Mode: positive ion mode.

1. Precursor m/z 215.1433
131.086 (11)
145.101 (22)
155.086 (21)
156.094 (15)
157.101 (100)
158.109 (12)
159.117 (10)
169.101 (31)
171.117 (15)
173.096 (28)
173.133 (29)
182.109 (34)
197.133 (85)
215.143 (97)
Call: Composition C15H19O+; not identified further. Likely class: Prenol lipids. Confidence 1.00. Retention time: 10.0 min.
Fragment ions: 215.143 = C15H19O+ precursor | 197.133 = C15H17+ (loss of H2O) | 182.109 = C14H14+• | 173.133 = C13H17+ (loss of C2H2O) | 173.096 = C12H13O+ (loss of C3H6) | 171.117 = C13H15+ (loss of C2H4O) | 169.101 = C13H13+ (loss of C2H6O) | 159.117 = C12H15+ (loss of C3H4O) | 158.109 = C12H14+• | 157.101 = C12H13+ (loss of C3H6O) | 156.094 = C12H12+• | 155.086 = C12H11+ (loss of C3H8O) | 145.101 = C11H13+ (loss of C4H6O) | 131.086 = C10H11+ (loss of C5H8O)

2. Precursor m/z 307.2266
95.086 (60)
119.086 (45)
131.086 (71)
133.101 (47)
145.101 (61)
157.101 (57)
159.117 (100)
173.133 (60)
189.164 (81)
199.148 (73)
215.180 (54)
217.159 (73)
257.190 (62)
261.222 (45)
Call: Composition C19H31O3+; not identified further. Confidence 1.00. Retention time: 10.0 min.
Fragment ions: 261.222 = C18H29O+ (loss of CH2O2) | 257.190 = C18H25O+ (loss of CH6O2) | 217.159 = C15H21O+ (loss of C4H10O2) | 215.180 = C16H23+ (loss of C3H8O3) | 189.164 = C14H21+ (loss of C5H10O3) | 173.133 = C13H17+ (loss of C6H14O3) | 159.117 = C12H15+ (loss of C7H16O3) | 157.101 = C12H13+ (loss of C7H18O3) | 145.101 = C11H13+ (loss of C8H18O3) | 133.101 = C10H13+ (loss of C9H18O3) | 131.086 = C10H11+ (loss of C9H20O3) | 119.086 = C9H11+ (loss of C10H20O3) | 95.086 = C7H11+

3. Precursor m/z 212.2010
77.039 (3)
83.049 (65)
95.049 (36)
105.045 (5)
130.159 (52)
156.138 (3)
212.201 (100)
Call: C13H26NO+; most likely C13H25NO as [M+H]+. No structure assigned. Confidence 0.99. Retention time: 10.1 min.
Chance of each structure for C13H25NO [M+H]+: CCCCCCCCNC(=O)C=C(C)C (in silico), p=0.11 | N,N-dibutyl-3-methylbut-2-enamide, CCCCN(CCCC)C(=O)C=C(C)C, p=0.09 | other, p=0.80
Fragment ions: 212.201 = C13H26NO+ precursor | 156.138 = C9H18NO+ (loss of C4H8) | 130.159 = C8H20N+ (loss of C5H6O) | 95.049 = C6H7O+ (loss of C7H19N) | 83.049 = C5H7O+ (loss of C8H19N) | 77.039 = C6H5+ (loss of C7H21NO)

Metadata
Source given for the study: environmental samples
Mass spectrometer: Q Exactive
Study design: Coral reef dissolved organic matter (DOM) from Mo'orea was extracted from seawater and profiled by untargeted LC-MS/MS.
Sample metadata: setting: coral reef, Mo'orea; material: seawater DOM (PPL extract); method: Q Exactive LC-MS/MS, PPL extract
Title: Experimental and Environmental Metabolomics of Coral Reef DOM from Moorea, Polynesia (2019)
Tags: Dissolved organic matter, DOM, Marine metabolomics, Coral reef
